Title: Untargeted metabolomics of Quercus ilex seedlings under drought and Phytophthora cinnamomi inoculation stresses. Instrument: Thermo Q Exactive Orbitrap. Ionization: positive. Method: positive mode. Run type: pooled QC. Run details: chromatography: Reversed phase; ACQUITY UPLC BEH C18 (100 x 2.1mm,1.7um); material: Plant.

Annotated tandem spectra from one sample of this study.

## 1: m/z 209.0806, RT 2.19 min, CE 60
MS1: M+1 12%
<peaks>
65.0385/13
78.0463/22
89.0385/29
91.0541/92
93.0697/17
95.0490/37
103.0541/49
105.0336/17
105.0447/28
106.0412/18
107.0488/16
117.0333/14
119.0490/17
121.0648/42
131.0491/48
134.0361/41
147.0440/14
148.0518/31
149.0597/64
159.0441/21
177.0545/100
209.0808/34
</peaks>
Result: The ion is C11H13O4+. Confidence 1.00.
Assigned peaks: 65.0385: C5H5+; 78.0463: C6H6+•; 89.0385: C7H5+; 91.0541: C7H7+; 93.0697: C7H9+; 95.0490: C6H7O+; 103.0541: C8H7+; 105.0336: C7H5O+; 106.0412: C7H6O+•; 107.0488: C7H7O+; 117.0333: C8H5O+ (C3H8O3 lost); 119.0490: C8H7O+ (C3H6O3 lost); 121.0648: C8H9O+ (C3H4O3 lost); 131.0491: C9H7O+ (C2H6O3 lost); 134.0361: C8H6O2+•; 147.0440: C9H7O2+ (C2H6O2 lost); 148.0518: C9H8O2+•; 149.0597: C9H9O2+ (C2H4O2 lost); 159.0441: C10H7O2+ (CH6O2 lost); 177.0545: C10H9O3+ (CH4O lost); 209.0808: precursor

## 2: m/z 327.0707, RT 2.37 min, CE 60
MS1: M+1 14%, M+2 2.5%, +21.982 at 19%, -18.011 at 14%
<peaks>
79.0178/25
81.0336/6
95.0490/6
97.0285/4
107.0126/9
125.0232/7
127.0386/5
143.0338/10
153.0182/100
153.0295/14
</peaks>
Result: Likely formula C14H14O9 ([M+H]+, ion C14H15O9+). Confidence 0.75.
Chance of each structure: 3-Galloylshikimic acid, O=C(O)C1=CC(OC(=O)c2cc(O)c(O)c(O)c2)C(O)C(O)C1 as [M+H]+ 0.12; Theogallin, O=C(OC1CC(O)(C(=O)O)CC(O)C1O)c1cc(O)c(O)c(O)c1 as [M+H-H2O]+ 0.08; O=C(O)C1=CC(O)C(OC(=O)c2cc(O)c(O)c(O)c2)C(O)C1 as [M+H]+ 0.03; none of these 0.77
Assigned peaks: 79.0178: C5H3O+; 81.0336: C5H5O+; 95.0490: C6H7O+; 97.0285: C5H5O2+; 125.0232: C6H5O3+; 127.0386: C6H7O3+; 143.0338: C6H7O4+; 153.0182: C7H5O4+

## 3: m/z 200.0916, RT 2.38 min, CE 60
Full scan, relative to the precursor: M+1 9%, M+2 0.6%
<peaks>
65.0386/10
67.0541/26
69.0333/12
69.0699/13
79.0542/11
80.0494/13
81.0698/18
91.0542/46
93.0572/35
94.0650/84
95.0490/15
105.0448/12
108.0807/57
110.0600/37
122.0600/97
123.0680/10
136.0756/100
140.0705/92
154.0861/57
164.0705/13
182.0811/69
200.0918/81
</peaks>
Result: The ion is C9H14NO4+. Confidence 1.00.
Assigned peaks: 65.0386: C5H5+; 67.0541: C5H7+; 69.0333: C4H5O+; 69.0699: C5H9+; 79.0542: C6H7+; 80.0494: C5H6N+; 81.0698: C6H9+; 91.0542: C7H7+; 93.0572: C6H7N+•; 94.0650: C6H8N+; 95.0490: C6H7O+; 108.0807: C7H10N+ (C2H4O4 lost); 110.0600: C6H8NO+ (C3H6O3 lost); 122.0600: C7H8NO+ (C2H6O3 lost); 136.0756: C8H10NO+ (CH2O2 + H2O lost); 140.0705: C7H10NO2+ (C2H4O2 lost); 154.0861: C8H12NO2+ (CH2O2 lost); 164.0705: C9H10NO2+ (2 H2O lost); 182.0811: C9H12NO3+ (H2O lost); 200.0918: precursor

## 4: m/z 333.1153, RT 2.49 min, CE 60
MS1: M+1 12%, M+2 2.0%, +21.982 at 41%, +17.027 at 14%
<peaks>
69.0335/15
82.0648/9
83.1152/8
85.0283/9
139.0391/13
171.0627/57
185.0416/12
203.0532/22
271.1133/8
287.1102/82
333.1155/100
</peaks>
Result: Likely formula C12H22O9 ([M+Na]+, ion C12H22NaO9+). Confidence 0.95.
Assigned peaks: 69.0335: C4H5O+; 85.0283: C4H5O2+; 139.0391: C7H7O3+; 171.0627: C6H12NaO4+; 185.0416: C6H10NaO5+; 203.0532: C6H12NaO6+; 287.1102: C11H20NaO7+ (CH2O2 lost); 333.1155: precursor

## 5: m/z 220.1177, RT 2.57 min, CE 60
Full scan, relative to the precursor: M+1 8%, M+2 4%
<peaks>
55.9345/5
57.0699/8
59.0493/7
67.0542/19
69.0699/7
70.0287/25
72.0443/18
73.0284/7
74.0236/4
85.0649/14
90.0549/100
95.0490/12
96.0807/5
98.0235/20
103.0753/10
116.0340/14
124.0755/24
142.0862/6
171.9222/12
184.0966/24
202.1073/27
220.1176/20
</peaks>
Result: [M+H]+ of pantothenic acid (C9H17NO5); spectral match. C(O)C(C)(C)C(O)C(=O)NCCC(=O)O.
Assigned peaks: 57.0699: C4H9+; 59.0493: C3H7O+; 67.0542: C5H7+; 69.0699: C5H9+; 70.0287: C3H4NO+; 72.0443: C3H6NO+; 73.0284: C3H5O2+; 74.0236: C2H4NO2+; 85.0649: C5H9O+; 90.0549: C3H8NO2+; 95.0490: C6H7O+; 96.0807: C6H10N+; 98.0235: C4H4NO2+; 103.0753: C5H11O2+ (*C(O)C(C)(C)CO); 116.0340: C4H6NO3+ (*C(=O)NCCC(=O)O); 124.0755: C7H10NO+ (C2H8O4 lost); 142.0862: C7H12NO2+ (C2H6O3 lost); 184.0966: C9H14NO3+ (2 H2O lost); 202.1073: C9H16NO4+ (H2O lost); 220.1176: precursor

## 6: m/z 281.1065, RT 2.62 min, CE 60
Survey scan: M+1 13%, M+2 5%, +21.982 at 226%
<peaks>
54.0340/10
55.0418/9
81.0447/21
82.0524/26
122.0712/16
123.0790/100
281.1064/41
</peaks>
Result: Likely formula C12H16N4O2S ([M+H]+, ion C12H17N4O2S+). Confidence 0.73.
Chance of each structure for C12H16N4O2S [M+H]+: Cc1ncc(Cn2c(C)c(CCO)sc2=O)c(N)n1 0.50; none of these 0.50
Assigned peaks: 54.0340: C3H4N+; 81.0447: C4H5N2+; 122.0712: C6H8N3+; 123.0790: C6H9N3+•; 281.1064: precursor

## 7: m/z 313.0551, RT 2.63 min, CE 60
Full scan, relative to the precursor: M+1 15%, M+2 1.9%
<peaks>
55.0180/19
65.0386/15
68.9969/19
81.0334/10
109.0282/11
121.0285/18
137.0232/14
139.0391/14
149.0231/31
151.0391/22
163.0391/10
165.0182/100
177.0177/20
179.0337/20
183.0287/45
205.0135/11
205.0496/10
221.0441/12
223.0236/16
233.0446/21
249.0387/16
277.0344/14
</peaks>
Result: The ion is C13H13O9+. Confidence 0.99.
Assigned peaks: 55.0180: C3H3O+; 65.0386: C5H5+; 68.9969: C3HO2+; 81.0334: C5H5O+; 109.0282: C6H5O2+; 121.0285: C7H5O2+; 137.0232: C7H5O3+; 139.0391: C7H7O3+; 149.0231: C8H5O3+; 151.0391: C8H7O3+; 163.0391: C9H7O3+; 165.0182: C8H5O4+; 177.0177: C9H5O4+; 179.0337: C9H7O4+; 183.0287: C8H7O5+; 205.0496: C11H9O4+; 221.0441: C11H9O5+ (C2H4O4 lost); 223.0236: C10H7O6+ (C3H6O3 lost); 233.0446: C12H9O5+ (CH4O4 lost); 249.0387: C12H9O6+ (CH2O2 + H2O lost); 277.0344: C13H9O7+ (2 H2O lost)

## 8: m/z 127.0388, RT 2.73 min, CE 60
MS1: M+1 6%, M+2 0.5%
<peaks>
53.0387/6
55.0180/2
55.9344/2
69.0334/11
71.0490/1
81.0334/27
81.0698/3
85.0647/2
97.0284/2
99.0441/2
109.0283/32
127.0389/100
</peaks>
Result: The ion is C6H7O3+. Likely class: Organooxygen compounds. Confidence 1.00.
Assigned peaks: 53.0387: C4H5+ (C2H2O3 lost); 55.0180: C3H3O+ (C3H4O2 lost); 69.0334: C4H5O+ (C2H2O2 lost); 71.0490: C4H7O+ (C2O2 lost); 81.0334: C5H5O+ (CH2O2 lost); 97.0284: C5H5O2+ (CH2O lost); 99.0441: C5H7O2+ (CO lost); 109.0283: C6H5O2+ (H2O lost); 127.0389: precursor

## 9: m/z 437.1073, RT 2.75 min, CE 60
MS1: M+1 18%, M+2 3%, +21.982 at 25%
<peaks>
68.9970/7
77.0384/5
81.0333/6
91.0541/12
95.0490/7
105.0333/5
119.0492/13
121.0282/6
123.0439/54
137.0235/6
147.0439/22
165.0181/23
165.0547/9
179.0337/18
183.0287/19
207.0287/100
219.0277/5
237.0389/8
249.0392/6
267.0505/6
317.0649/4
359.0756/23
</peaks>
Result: Likely formula C20H20O11 ([M+H]+, ion C20H21O11+). Confidence 0.98.
Assigned peaks: 68.9970: C3HO2+; 77.0384: C6H5+; 81.0333: C5H5O+; 91.0541: C7H7+; 95.0490: C6H7O+; 105.0333: C7H5O+; 119.0492: C8H7O+; 121.0282: C7H5O2+; 123.0439: C7H7O2+; 137.0235: C7H5O3+; 147.0439: C9H7O2+; 165.0181: C8H5O4+; 165.0547: C9H9O3+; 179.0337: C9H7O4+; 183.0287: C8H7O5+; 207.0287: C10H7O5+; 219.0277: C11H7O5+; 237.0389: C11H9O6+; 249.0392: C12H9O6+; 267.0505: C12H11O7+; 317.0649: C16H13O7+; 359.0756: C18H15O8+ (C2H6O3 lost)

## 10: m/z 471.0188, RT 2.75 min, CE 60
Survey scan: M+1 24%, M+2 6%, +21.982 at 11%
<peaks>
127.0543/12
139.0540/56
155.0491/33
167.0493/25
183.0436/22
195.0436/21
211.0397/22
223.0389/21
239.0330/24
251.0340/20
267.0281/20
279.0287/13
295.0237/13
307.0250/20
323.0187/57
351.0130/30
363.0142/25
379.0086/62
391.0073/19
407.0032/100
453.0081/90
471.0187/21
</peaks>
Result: Likely formula C21H10O13 ([M+H]+, ion C21H11O13+). Confidence 0.94.
Chance of each structure for C21H10O13 [M+H]+: Flavogallonic acid, O=C(O)c1cc(O)c(O)c(O)c1-c1c(O)c(O)c2oc(=O)c3cc(O)c(O)c4oc(=O)c1c2c43 0.37; O=C(O)c1c2c(cc3oc(=O)c4c(O)c(O)c(O)c(O)c4c13)oc(=O)c1cc(O)c(O)c(O)c12 (in silico) 0.03; none of these 0.60
Assigned peaks: 195.0436: C13H7O2+; 211.0397: C13H7O3+; 471.0187: precursor

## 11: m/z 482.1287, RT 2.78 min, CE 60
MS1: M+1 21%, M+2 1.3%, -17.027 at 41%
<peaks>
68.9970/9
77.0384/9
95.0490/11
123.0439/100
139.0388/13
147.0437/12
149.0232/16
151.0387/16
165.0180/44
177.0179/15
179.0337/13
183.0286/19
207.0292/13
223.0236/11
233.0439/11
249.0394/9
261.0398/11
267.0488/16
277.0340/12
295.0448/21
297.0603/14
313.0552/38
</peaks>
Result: Likely formula C21H20O12 ([M+NH4]+, ion C21H24NO12+). Confidence 0.99.
Assigned peaks: 68.9970: C3HO2+; 77.0384: C6H5+; 95.0490: C6H7O+; 123.0439: C7H7O2+; 139.0388: C7H7O3+; 147.0437: C9H7O2+; 149.0232: C8H5O3+; 151.0387: C8H7O3+; 165.0180: C8H5O4+; 177.0179: C9H5O4+; 179.0337: C9H7O4+; 183.0286: C8H7O5+; 207.0292: C10H7O5+; 223.0236: C10H7O6+; 233.0439: C12H9O5+; 249.0394: C12H9O6+; 261.0398: C13H9O6+; 267.0488: C12H11O7+; 277.0340: C13H9O7+; 295.0448: C13H11O8+; 297.0603: C13H13O8+; 313.0552: C13H13O9+

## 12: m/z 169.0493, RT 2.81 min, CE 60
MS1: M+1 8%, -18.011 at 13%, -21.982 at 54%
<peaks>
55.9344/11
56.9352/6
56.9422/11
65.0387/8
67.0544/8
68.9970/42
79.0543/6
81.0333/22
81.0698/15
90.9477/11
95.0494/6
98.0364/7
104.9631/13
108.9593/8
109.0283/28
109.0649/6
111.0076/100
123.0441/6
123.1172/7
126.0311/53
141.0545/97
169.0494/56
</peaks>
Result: Likely formula C8H8O4 ([M+H]+, ion C8H9O4+). Confidence 0.97.
Assigned peaks: 65.0387: C5H5+; 67.0544: C5H7+; 68.9970: C3HO2+; 79.0543: C6H7+ (C2H2O4 lost); 81.0333: C5H5O+ (C3H4O3 lost); 81.0698: C6H9+ (C2O4 lost); 95.0494: C6H7O+ (C2H2O3 lost); 109.0283: C6H5O2+ (C2H4O2 lost); 111.0076: C5H3O3+ (C3H6O lost); 123.0441: C7H7O2+ (CH2O2 lost); 126.0311: C6H6O3+•; 141.0545: C7H9O3+ (CO lost); 169.0494: precursor

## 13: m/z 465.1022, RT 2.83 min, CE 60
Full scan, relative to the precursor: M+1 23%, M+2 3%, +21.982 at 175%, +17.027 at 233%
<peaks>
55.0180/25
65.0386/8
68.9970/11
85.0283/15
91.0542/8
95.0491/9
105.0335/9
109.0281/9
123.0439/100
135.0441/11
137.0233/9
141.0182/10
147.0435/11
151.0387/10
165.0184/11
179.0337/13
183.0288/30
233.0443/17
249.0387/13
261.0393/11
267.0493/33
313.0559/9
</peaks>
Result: The ion is C21H21O12+. Confidence 1.00.
Assigned peaks: 55.0180: C3H3O+; 65.0386: C5H5+; 68.9970: C3HO2+; 85.0283: C4H5O2+; 91.0542: C7H7+; 95.0491: C6H7O+; 105.0335: C7H5O+; 109.0281: C6H5O2+; 123.0439: C7H7O2+; 135.0441: C8H7O2+; 137.0233: C7H5O3+; 141.0182: C6H5O4+; 147.0435: C9H7O2+; 151.0387: C8H7O3+; 165.0184: C8H5O4+; 179.0337: C9H7O4+; 183.0288: C8H7O5+; 233.0443: C12H9O5+; 249.0387: C12H9O6+; 261.0393: C13H9O6+; 267.0493: C12H11O7+; 313.0559: C13H13O9+

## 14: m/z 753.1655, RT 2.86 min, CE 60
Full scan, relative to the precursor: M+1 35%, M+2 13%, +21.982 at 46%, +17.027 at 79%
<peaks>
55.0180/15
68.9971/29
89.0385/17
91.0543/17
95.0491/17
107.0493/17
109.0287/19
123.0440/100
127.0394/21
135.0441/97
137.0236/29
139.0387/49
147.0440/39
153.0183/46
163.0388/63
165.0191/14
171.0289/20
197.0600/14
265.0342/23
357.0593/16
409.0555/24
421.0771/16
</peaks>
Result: Likely formula C36H32O18 ([M+H]+, ion C36H33O18+). Confidence 0.81.
Assigned peaks: 55.0180: C3H3O+; 68.9971: C3HO2+; 89.0385: C7H5+; 91.0543: C7H7+; 95.0491: C6H7O+; 107.0493: C7H7O+; 109.0287: C6H5O2+; 123.0440: C7H7O2+; 127.0394: C6H7O3+; 135.0441: C8H7O2+; 137.0236: C7H5O3+; 139.0387: C7H7O3+; 147.0440: C9H7O2+; 153.0183: C7H5O4+; 163.0388: C9H7O3+; 165.0191: C8H5O4+; 171.0289: C7H7O5+; 197.0600: C13H9O2+; 265.0342: C12H9O7+; 357.0593: C18H13O8+; 409.0555: C21H13O9+; 421.0771: C19H17O11+

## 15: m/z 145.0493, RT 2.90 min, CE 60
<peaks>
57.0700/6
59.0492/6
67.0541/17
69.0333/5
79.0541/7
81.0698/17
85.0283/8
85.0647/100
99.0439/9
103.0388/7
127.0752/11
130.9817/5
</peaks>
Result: The ion is C6H9O4+. Confidence 0.99.
Assigned peaks: 57.0700: C4H9+ (C2O4 lost); 59.0492: C3H7O+ (C3H2O3 lost); 67.0541: C5H7+ (CH2O4 lost); 69.0333: C4H5O+ (C2H4O3 lost); 85.0283: C4H5O2+ (C2H4O2 lost); 99.0439: C5H7O2+ (CH2O2 lost); 103.0388: C4H7O3+ (C2H2O lost)

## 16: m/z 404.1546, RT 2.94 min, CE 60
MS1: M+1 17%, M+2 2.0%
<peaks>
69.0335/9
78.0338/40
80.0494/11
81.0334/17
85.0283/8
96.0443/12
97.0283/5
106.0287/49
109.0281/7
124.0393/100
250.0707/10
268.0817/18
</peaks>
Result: The ion is C17H26NO10+. Confidence 0.98.
Assigned peaks: 69.0335: C4H5O+; 78.0338: C5H4N+; 80.0494: C5H6N+; 81.0334: C5H5O+; 85.0283: C4H5O2+; 96.0443: C5H6NO+; 97.0283: C5H5O2+; 106.0287: C6H4NO+; 109.0281: C6H5O2+; 124.0393: C6H6NO2+; 268.0817: C12H14NO6+

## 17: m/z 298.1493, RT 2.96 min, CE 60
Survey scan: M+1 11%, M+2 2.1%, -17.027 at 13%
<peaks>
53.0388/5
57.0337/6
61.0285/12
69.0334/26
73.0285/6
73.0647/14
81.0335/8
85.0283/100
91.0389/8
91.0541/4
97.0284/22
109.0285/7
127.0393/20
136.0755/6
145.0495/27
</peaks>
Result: The ion is C11H24NO8+. Likely class: Fatty Acyls. Confidence 1.00.
Assigned peaks: 53.0388: C4H5+; 57.0337: C3H5O+; 61.0285: C2H5O2+; 69.0334: C4H5O+; 73.0285: C3H5O2+; 73.0647: C4H9O+; 81.0335: C5H5O+; 85.0283: C4H5O2+; 91.0389: C3H7O3+; 91.0541: C7H7+; 97.0284: C5H5O2+; 109.0285: C6H5O2+; 127.0393: C6H7O3+; 145.0495: C6H9O4+

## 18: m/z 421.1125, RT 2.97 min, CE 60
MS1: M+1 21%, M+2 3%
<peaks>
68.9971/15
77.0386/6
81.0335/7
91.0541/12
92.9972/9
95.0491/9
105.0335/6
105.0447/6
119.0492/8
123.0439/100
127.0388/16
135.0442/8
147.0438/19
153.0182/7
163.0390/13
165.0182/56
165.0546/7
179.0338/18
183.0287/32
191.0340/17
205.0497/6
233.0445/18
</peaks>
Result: Likely formula C20H20O10 ([M+H]+, ion C20H21O10+). Confidence 0.78.
Assigned peaks: 68.9971: C3HO2+; 77.0386: C6H5+; 81.0335: C5H5O+; 91.0541: C7H7+; 95.0491: C6H7O+; 105.0335: C7H5O+; 119.0492: C8H7O+; 123.0439: C7H7O2+; 127.0388: C6H7O3+; 135.0442: C8H7O2+; 147.0438: C9H7O2+; 153.0182: C7H5O4+; 163.0390: C9H7O3+; 165.0182: C8H5O4+; 165.0546: C9H9O3+; 179.0338: C9H7O4+; 183.0287: C8H7O5+; 191.0340: C10H7O4+; 205.0497: C11H9O4+; 233.0445: C12H9O5+

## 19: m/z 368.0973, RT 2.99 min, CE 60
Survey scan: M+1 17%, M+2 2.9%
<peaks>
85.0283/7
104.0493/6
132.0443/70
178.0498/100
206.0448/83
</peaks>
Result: The ion is C16H18NO9+. Confidence 1.00.
Assigned peaks: 85.0283: C4H5O2+; 104.0493: C7H6N+; 132.0443: C8H6NO+; 178.0498: C9H8NO3+; 206.0448: C10H8NO4+

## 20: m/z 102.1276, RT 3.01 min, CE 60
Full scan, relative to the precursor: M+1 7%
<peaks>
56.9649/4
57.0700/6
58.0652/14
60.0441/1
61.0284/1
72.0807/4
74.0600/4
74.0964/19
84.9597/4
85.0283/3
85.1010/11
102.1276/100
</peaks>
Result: Likely formula C6H15N ([M+H]+, ion C6H16N+). Likely class: Organonitrogen compounds. Confidence 0.97.
Chance of each structure for C6H15N [M+H]+: Triethylamine, CCN(CC)CC 0.42; none of these 0.58
Assigned peaks: 57.0700: C4H9+ (C2H7N lost); 58.0652: C3H8N+ (C3H8 lost); 72.0807: C4H10N+ (C2H6 lost); 74.0964: C4H12N+ (C2H4 lost); 85.1010: C6H13+ (NH3 lost); 102.1276: precursor

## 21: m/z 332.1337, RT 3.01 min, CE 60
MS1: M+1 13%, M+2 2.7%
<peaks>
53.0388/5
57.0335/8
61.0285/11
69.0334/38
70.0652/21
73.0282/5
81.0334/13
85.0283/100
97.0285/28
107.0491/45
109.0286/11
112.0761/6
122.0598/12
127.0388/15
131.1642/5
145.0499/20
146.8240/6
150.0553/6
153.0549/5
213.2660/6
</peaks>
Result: The ion is C14H22NO8+. Confidence 1.00.
Assigned peaks: 53.0388: C4H5+; 57.0335: C3H5O+; 61.0285: C2H5O2+; 69.0334: C4H5O+; 73.0282: C3H5O2+; 81.0334: C5H5O+; 85.0283: C4H5O2+; 97.0285: C5H5O2+; 107.0491: C7H7O+; 109.0286: C6H5O2+; 127.0388: C6H7O3+; 145.0499: C6H9O4+; 150.0553: C8H8NO2+; 153.0549: C8H9O3+

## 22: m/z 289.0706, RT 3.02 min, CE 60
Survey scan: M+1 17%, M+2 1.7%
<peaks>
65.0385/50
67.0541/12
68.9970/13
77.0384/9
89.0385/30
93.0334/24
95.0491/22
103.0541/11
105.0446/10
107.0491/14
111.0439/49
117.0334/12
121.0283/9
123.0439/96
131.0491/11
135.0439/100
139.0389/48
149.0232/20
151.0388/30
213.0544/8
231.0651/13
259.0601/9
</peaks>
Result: Likely formula C15H12O6 ([M+H]+, ion C15H13O6+). Confidence 0.99.
Chance of each structure for C15H12O6 [M+H]+: 2-(3,4-dihydroxyphenyl)-2H-chromene-3,5,7-triol, OC1=Cc2c(O)cc(O)cc2OC1c1ccc(O)c(O)c1 0.11; O=C1Oc2cc(O)cc(O)c2CC1c1ccc(O)cc1O 0.03; 2-(2,6-dihydroxyphenyl)-5,7-dihydroxy-4H-chromen-3-one, O=C1Cc2c(O)cc(O)cc2OC1c1c(O)cccc1O 0.03; none of these 0.83
Assigned peaks: 65.0385: C5H5+; 67.0541: C5H7+; 68.9970: C3HO2+; 77.0384: C6H5+; 89.0385: C7H5+; 93.0334: C6H5O+; 95.0491: C6H7O+; 103.0541: C8H7+; 107.0491: C7H7O+; 111.0439: C6H7O2+; 117.0334: C8H5O+; 121.0283: C7H5O2+; 123.0439: C7H7O2+; 131.0491: C9H7O+; 135.0439: C8H7O2+; 139.0389: C7H7O3+; 149.0232: C8H5O3+; 151.0388: C8H7O3+; 213.0544: C13H9O3+ (C2H4O3 lost); 231.0651: C13H11O4+ (C2H2O2 lost); 259.0601: C14H11O5+ (CH2O lost)

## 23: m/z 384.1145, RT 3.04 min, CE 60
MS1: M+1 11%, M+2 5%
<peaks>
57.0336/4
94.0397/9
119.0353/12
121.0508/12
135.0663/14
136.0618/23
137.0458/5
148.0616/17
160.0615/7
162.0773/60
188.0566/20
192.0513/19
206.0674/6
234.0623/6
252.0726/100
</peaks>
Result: Level 2: S-N6-succinyladenosine | C14H17N5O8 | [M+H]+ | O=C(O)CC(Nc1ncnc2c1ncn2C1OC(CO)C(O)C1O)C(=O)O.
Assigned peaks: 119.0353: C5H3N4+; 121.0508: C5H5N4+; 135.0663: C6H7N4+; 136.0618: C5H6N5+ protonated adenine; 148.0616: C6H6N5+; 162.0773: C7H8N5+; 188.0566: C8H6N5O+; 192.0513: C7H6N5O2+; 206.0674: C8H8N5O2+; 234.0623: C9H8N5O3+; 252.0726: C9H10N5O4+ (*n1cnc2c(NC(CC(=O)O)C(=O)O)ncnc21)

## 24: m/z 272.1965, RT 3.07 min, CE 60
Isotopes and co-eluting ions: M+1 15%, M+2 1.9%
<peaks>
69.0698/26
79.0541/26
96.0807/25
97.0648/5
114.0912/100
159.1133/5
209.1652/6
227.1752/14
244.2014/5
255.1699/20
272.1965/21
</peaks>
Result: Likely formula C13H25N3O3 ([M+H]+, ion C13H26N3O3+). Confidence 0.75.
Chance of each structure for C13H25N3O3 [M+H]+: NC(=O)CCCCCNC(=O)CCCCCNC=O (in silico) 0.12; none of these 0.88
Assigned peaks: 69.0698: C5H9+; 79.0541: C6H7+; 96.0807: C6H10N+; 97.0648: C6H9O+; 114.0912: C6H12NO+; 159.1133: C7H15N2O2+; 209.1652: C12H21N2O+ (CH5NO2 lost); 227.1752: C12H23N2O2+ (CH3NO lost); 244.2014: C12H26N3O2+ (CO lost); 255.1699: C13H23N2O3+ (NH3 lost); 272.1965: precursor

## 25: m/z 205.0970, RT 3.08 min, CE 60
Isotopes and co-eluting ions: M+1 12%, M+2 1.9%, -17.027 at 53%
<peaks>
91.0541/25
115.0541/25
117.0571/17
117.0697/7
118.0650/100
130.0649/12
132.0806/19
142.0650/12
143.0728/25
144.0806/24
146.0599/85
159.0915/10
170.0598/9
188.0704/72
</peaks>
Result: [M+H]+ of Tryptophan (C11H12N2O2); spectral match. C(c1c[nH]c2ccccc12)C(N)C(=O)O Isomers are not excluded. (Organoheterocyclic compounds > Indoles and derivatives).
Assigned peaks: 91.0541: C7H7+; 115.0541: C9H7+ (C2H6N2O2 lost); 117.0571: C8H7N+•; 118.0650: C8H8N+ (*c1c[nH]c2ccccc12); 130.0649: C9H8N+ indolylmethyl (quinolinium); 132.0806: C9H10N+ (*Cc1c[nH]c2ccccc12); 142.0650: C10H8N+ (CH5NO2 lost); 143.0728: C10H9N+•; 144.0806: C10H10N+ (CH3NO2 lost); 146.0599: C9H8NO+ (C2H5NO lost); 159.0915: C10H11N2+ tryptophan immonium; 170.0598: C11H8NO+ (H2O + NH3 lost); 188.0704: C11H10NO2+ (NH3 lost)
